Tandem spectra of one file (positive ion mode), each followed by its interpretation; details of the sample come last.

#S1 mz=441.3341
mz 93.070, intensity 5, label C7H9+
mz 105.068, intensity 7, label C8H9+
mz 109.100, intensity 8, label C8H13+
mz 120.081, intensity 10
mz 133.101, intensity 13, label C10H13+
mz 135.116, intensity 8, label C10H15+
mz 138.088, intensity 5
mz 147.113, intensity 8
mz 149.131, intensity 5, label C11H17+
mz 159.117, intensity 11, label C12H15+
mz 161.129, intensity 11
mz 166.085, intensity 6
mz 173.132, intensity 10, label C13H17+
mz 175.148, intensity 10, label C13H19+
mz 177.162, intensity 8, label C13H21+
mz 183.104, intensity 21
mz 187.146, intensity 7, label C14H19+
mz 189.161, intensity 17, label C14H21+
mz 196.113, intensity 17
mz 197.118, intensity 100, label C11H17O3+
mz 198.120, intensity 10
mz 201.160, intensity 5
mz 201.174, intensity 5
mz 202.106, intensity 6
mz 203.177, intensity 9, label C15H23+
mz 205.195, intensity 5, label C15H25+
mz 211.145, intensity 5
mz 213.158, intensity 6
mz 217.195, intensity 5, label C16H25+
mz 219.172, intensity 4, label C15H23O+
mz 233.151, intensity 8, label C15H21O2+
mz 249.181, intensity 5, label C16H25O2+
mz 257.223, intensity 5, label C19H29+
mz 299.256, intensity 14, label C18H35O3+
mz 393.346, intensity 5
mz 439.350, intensity 5
Call: The ion is C29H45O3+. Elutes at 366 s.
Candidates for C29H44O3 [M+H]+, with the chance of each: Akebonic Acid, C=C1CCC2(C(=O)O)CCC3(C)C(=CCC4C5(C)CCC(O)C(C)(C)C5CCC43C)C2C1: 14%; Pfaffic acid, CC12CCC3(C(=O)O)C(C1)C1=CCC4C5(C)CCC(O)C(C)(C)C5CCC4(C)C1(C)CC23: 5%; not listed: 81%

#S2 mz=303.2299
mz 84.089, intensity 21
mz 91.055, intensity 67, label C7H7+
mz 93.070, intensity 71, label C7H9+
mz 95.085, intensity 41, label C7H11+
mz 96.092, intensity 19
mz 105.068, intensity 100, label C8H9+
mz 107.087, intensity 47, label C8H11+
mz 109.097, intensity 27
mz 110.102, intensity 26
mz 117.066, intensity 29
mz 119.083, intensity 40, label C9H11+
mz 121.102, intensity 41, label C9H13+
mz 122.084, intensity 32
mz 123.123, intensity 15
mz 128.062, intensity 17
mz 129.064, intensity 22
mz 131.087, intensity 45, label C10H11+
mz 133.029, intensity 15, label C8H5O2+
mz 141.069, intensity 24, label C11H9+
mz 145.103, intensity 33
mz 147.116, intensity 44, label C11H15+
mz 157.098, intensity 15
mz 159.077, intensity 19
mz 159.115, intensity 20, label C12H15+
mz 169.099, intensity 25
mz 173.129, intensity 16
mz 177.130, intensity 22
mz 177.148, intensity 19
mz 183.124, intensity 15
mz 193.156, intensity 15, label C13H21O+
mz 215.152, intensity 17
mz 221.149, intensity 16
mz 236.172, intensity 16
mz 243.208, intensity 16, label C18H27+
mz 257.063, intensity 16
mz 285.214, intensity 17
Call: The ion is C20H31O2+. Elutes at 396 s.

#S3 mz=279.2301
mz 79.054, intensity 10, label C6H7+
mz 81.070, intensity 23, label C6H9+
mz 91.055, intensity 34, label C7H7+
mz 93.070, intensity 35, label C7H9+
mz 95.086, intensity 100, label C7H11+
mz 96.089, intensity 13
mz 97.098, intensity 5
mz 105.069, intensity 15, label C8H9+
mz 107.085, intensity 54, label C8H11+
mz 108.098, intensity 5
mz 109.060, intensity 5
mz 109.100, intensity 53, label C8H13+
mz 111.081, intensity 5, label C7H11O+
mz 117.069, intensity 13, label C9H9+
mz 119.083, intensity 10
mz 121.099, intensity 42, label C9H13+
mz 123.116, intensity 12, label C9H15+
mz 127.073, intensity 6, label C7H11O2+
mz 131.084, intensity 36, label C10H11+
mz 133.101, intensity 11, label C10H13+
mz 135.079, intensity 19, label C9H11O+
mz 135.114, intensity 27
mz 136.120, intensity 7
mz 143.087, intensity 6
mz 145.097, intensity 9
mz 147.117, intensity 7, label C11H15+
mz 149.096, intensity 8, label C10H13O+
mz 149.133, intensity 21, label C11H17+
mz 151.148, intensity 5, label C11H19+
mz 159.117, intensity 14
mz 163.111, intensity 5, label C11H15O+
mz 173.130, intensity 21
mz 177.127, intensity 7, label C12H17O+
mz 219.054, intensity 5
mz 219.207, intensity 5, label C16H27+
mz 279.229, intensity 6, label C18H31O2+ (precursor)
Call: The ion is C18H31O2+. Elutes at 390 s.

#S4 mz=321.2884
mz 149.106, intensity 100, label C9H13N2+
mz 149.142, intensity 4
mz 150.113, intensity 21
mz 151.121, intensity 4
mz 163.122, intensity 3
mz 164.128, intensity 3
mz 303.278, intensity 100, label C20H35N2+
mz 304.280, intensity 33
mz 305.283, intensity 6
mz 321.290, intensity 7, label C20H37N2O+ (precursor)
Call: The ion is C20H37N2O+. Elutes at 352 s.

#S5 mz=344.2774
mz 79.054, intensity 33, label C6H7+
mz 81.070, intensity 10, label C6H9+
mz 83.085, intensity 21, label C6H11+
mz 91.053, intensity 16, label C7H7+
mz 93.069, intensity 45, label C7H9+
mz 95.085, intensity 50, label C7H11+
mz 97.065, intensity 59, label C6H9O+
mz 97.103, intensity 33
mz 107.087, intensity 60, label C8H11+
mz 108.086, intensity 16
mz 109.102, intensity 43, label C8H13+
mz 111.078, intensity 25, label C7H11O+
mz 111.116, intensity 24, label C8H15+
mz 121.102, intensity 71, label C9H13+
mz 122.106, intensity 10
mz 134.043, intensity 9, label C4H8NO4+
mz 135.116, intensity 100, label C10H15+
mz 139.112, intensity 19, label C9H15O+
mz 147.115, intensity 12, label C11H15+
mz 149.133, intensity 44, label C11H17+
mz 163.148, intensity 27, label C12H19+
mz 176.145, intensity 12
mz 187.150, intensity 8
mz 191.179, intensity 13
mz 199.158, intensity 11
mz 210.185, intensity 14, label C13H24NO+
mz 233.225, intensity 50, label C17H29+
mz 242.208, intensity 15, label C14H28NO2+
mz 251.234, intensity 15, label C17H31O+
mz 252.271, intensity 9
mz 280.260, intensity 24, label C18H34NO+
mz 281.264, intensity 9
mz 283.255, intensity 12
mz 284.258, intensity 13, label C17H34NO2+
mz 308.260, intensity 9, label C19H34NO2+
mz 342.314, intensity 89
Call: The ion is C19H38NO4+. Likely class: Carboxylic acids and derivatives. Elutes at 416 s.

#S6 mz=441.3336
mz 93.067, intensity 12
mz 95.086, intensity 14, label C7H11+
mz 107.084, intensity 13, label C8H11+
mz 109.100, intensity 20, label C8H13+
mz 119.086, intensity 22, label C9H11+
mz 121.099, intensity 39, label C9H13+
mz 123.114, intensity 30
mz 133.101, intensity 24, label C10H13+
mz 135.114, intensity 21, label C10H15+
mz 145.099, intensity 46, label C11H13+
mz 147.115, intensity 35, label C11H15+
mz 149.131, intensity 37, label C11H17+
mz 159.114, intensity 37
mz 161.130, intensity 33, label C12H17+
mz 163.147, intensity 24, label C12H19+
mz 171.113, intensity 11
mz 173.132, intensity 59, label C13H17+
mz 175.146, intensity 41, label C13H19+
mz 177.163, intensity 64, label C13H21+
mz 187.147, intensity 71, label C14H19+
mz 188.156, intensity 14
mz 189.164, intensity 28, label C14H21+
mz 191.174, intensity 14
mz 197.118, intensity 34, label C11H17O3+
mz 198.122, intensity 12
mz 199.146, intensity 17, label C15H19+
mz 201.163, intensity 100, label C15H21+
mz 202.166, intensity 19
mz 203.178, intensity 22, label C15H23+
mz 219.172, intensity 18, label C15H23O+
mz 231.136, intensity 14, label C15H19O2+
mz 233.151, intensity 45, label C15H21O2+
mz 247.168, intensity 23, label C16H23O2+
mz 251.161, intensity 13, label C15H23O3+
mz 423.328, intensity 16, label C29H43O2+
mz 441.337, intensity 11, label C29H45O3+ (precursor)
Call: The ion is best explained as C29H45O3+. Elutes at 406 s.

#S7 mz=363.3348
mz 149.106, intensity 67, label C9H13N2+
mz 150.111, intensity 9
mz 345.324, intensity 100, label C23H41N2+
mz 346.328, intensity 23
mz 363.334, intensity 16, label C23H43N2O+ (precursor)
Call: C23H43N2O+; most likely C23H42N2O as [M+H]+. No structure assigned. Elutes at 409 s.

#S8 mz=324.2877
mz 81.070, intensity 6, label C6H9+
mz 91.055, intensity 6, label C7H7+
mz 93.069, intensity 15, label C7H9+
mz 94.070, intensity 5
mz 96.080, intensity 6, label C6H10N+
mz 105.071, intensity 13, label C8H9+
mz 107.053, intensity 7
mz 117.085, intensity 6
mz 119.082, intensity 5
mz 121.099, intensity 5, label C9H13+
mz 123.082, intensity 5
mz 131.087, intensity 6
mz 133.099, intensity 9, label C10H13+
mz 145.098, intensity 5
mz 146.028, intensity 6
mz 147.117, intensity 5, label C11H15+
mz 149.097, intensity 5
mz 149.136, intensity 9
mz 159.115, intensity 8, label C12H15+
mz 161.133, intensity 10, label C12H17+
mz 164.139, intensity 5
mz 174.860, intensity 5
mz 202.017, intensity 4
mz 204.144, intensity 5
mz 208.123, intensity 5
mz 213.939, intensity 4
mz 219.893, intensity 5
mz 231.136, intensity 5
mz 241.137, intensity 4
mz 252.268, intensity 13, label C17H34N+
mz 253.265, intensity 5
mz 264.266, intensity 100, label C18H34N+
mz 265.268, intensity 25
mz 282.277, intensity 10, label C18H36NO+
mz 297.361, intensity 5
Call: The ion is C20H38NO2+. Elutes at 420 s.

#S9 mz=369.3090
mz 109.076, intensity 4
mz 291.280, intensity 8, label C19H35N2+
mz 305.291, intensity 16, label C20H37N2+
mz 321.289, intensity 89, label C20H37N2O+
mz 322.293, intensity 20
mz 323.298, intensity 4
mz 333.289, intensity 16, label C21H37N2O+
mz 351.298, intensity 100, label C21H39N2O2+
mz 352.303, intensity 20
Call: C21H41N2O3+; most likely C21H40N2O3 as [M+H]+. No structure assigned. Elutes at 352 s.

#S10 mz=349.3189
mz 149.106, intensity 72, label C9H13N2+
mz 150.113, intensity 11
mz 331.309, intensity 100, label C22H39N2+
mz 332.313, intensity 20
mz 333.321, intensity 5
mz 349.319, intensity 9, label C22H41N2O+ (precursor)
Call: C22H41N2O+; most likely C22H40N2O as [M+H]+. No structure assigned. Elutes at 387 s.

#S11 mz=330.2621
mz 83.084, intensity 15, label C6H11+
mz 91.057, intensity 14
mz 93.071, intensity 42, label C7H9+
mz 95.087, intensity 39, label C7H11+
mz 97.063, intensity 30, label C6H9O+
mz 97.098, intensity 16
mz 98.066, intensity 15
mz 106.048, intensity 19, label C3H8NO3+
mz 107.085, intensity 59, label C8H11+
mz 108.086, intensity 15
mz 109.100, intensity 23, label C8H13+
mz 110.110, intensity 14
mz 111.079, intensity 13, label C7H11O+
mz 111.114, intensity 19
mz 119.084, intensity 49, label C9H11+
mz 120.090, intensity 10
mz 121.065, intensity 11, label C8H9O+
mz 121.101, intensity 90, label C9H13+
mz 123.113, intensity 17
mz 131.086, intensity 39, label C10H11+
mz 132.084, intensity 10
mz 133.102, intensity 16, label C10H13+
mz 135.115, intensity 100, label C10H15+
mz 137.130, intensity 17, label C10H17+
mz 139.106, intensity 11
mz 145.102, intensity 28, label C11H13+
mz 146.106, intensity 15
mz 149.130, intensity 36, label C11H17+
mz 153.125, intensity 17, label C10H17O+
mz 161.135, intensity 15
mz 214.168, intensity 12
mz 219.212, intensity 47, label C16H27+
mz 237.223, intensity 14, label C16H29O+
mz 266.242, intensity 20
mz 270.244, intensity 14, label C16H32NO2+
mz 312.253, intensity 15, label C18H34NO3+
Call: Ion formula probably C18H36NO4+. Elutes at 400 s.

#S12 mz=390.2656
mz 87.077, intensity 4
mz 95.081, intensity 6
mz 97.063, intensity 4
mz 105.070, intensity 5, label C8H9+
mz 107.082, intensity 4
mz 120.085, intensity 5, label C5H14NS+
mz 133.974, intensity 4
mz 135.114, intensity 5
mz 137.048, intensity 7
mz 139.075, intensity 8, label C8H11O2+
mz 145.100, intensity 7, label C11H13+
mz 149.023, intensity 19
mz 149.109, intensity 4
mz 152.971, intensity 5
mz 156.970, intensity 4
mz 163.110, intensity 7, label C11H15O+
mz 166.053, intensity 17, label C5H12NO3S+
mz 174.138, intensity 5
mz 183.100, intensity 7, label C10H15O3+
mz 189.010, intensity 4
mz 191.154, intensity 4
mz 197.120, intensity 9
mz 209.120, intensity 5, label C9H21O3S+
mz 215.052, intensity 8
mz 250.253, intensity 6, label C17H32N+
mz 251.257, intensity 8
mz 262.219, intensity 4
mz 280.261, intensity 36, label C18H34NO+
mz 281.265, intensity 5
mz 326.268, intensity 100, label C19H36NO3+
mz 327.275, intensity 15
mz 333.140, intensity 4
mz 335.182, intensity 9
mz 351.159, intensity 16
mz 387.241, intensity 6
mz 388.265, intensity 4
Call: C20H40NO4S+; most likely C20H39NO4S as [M+H]+. No structure assigned. Likely class: Carboxylic acids and derivatives. Elutes at 389 s.
Candidates for C20H39NO4S [M+H]+, with the chance of each: 4-methylsulfinyl-2-(pentadecanoylamino)butanoic acid, CCCCCCCCCCCCCCC(=O)NC(CCS(C)=O)C(=O)O (in silico): 10%; not listed: 90%

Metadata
Species: Mus musculus
Instrument: impact
Study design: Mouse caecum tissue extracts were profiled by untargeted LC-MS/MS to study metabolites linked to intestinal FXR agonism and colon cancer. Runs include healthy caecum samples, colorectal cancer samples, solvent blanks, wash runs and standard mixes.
Run details: material: caecum tissue; method: C18 RP-UHPLC, Bruker Maxis Impact, positive ESI; health: healthy; extract: methanol-water (1:1)
Project: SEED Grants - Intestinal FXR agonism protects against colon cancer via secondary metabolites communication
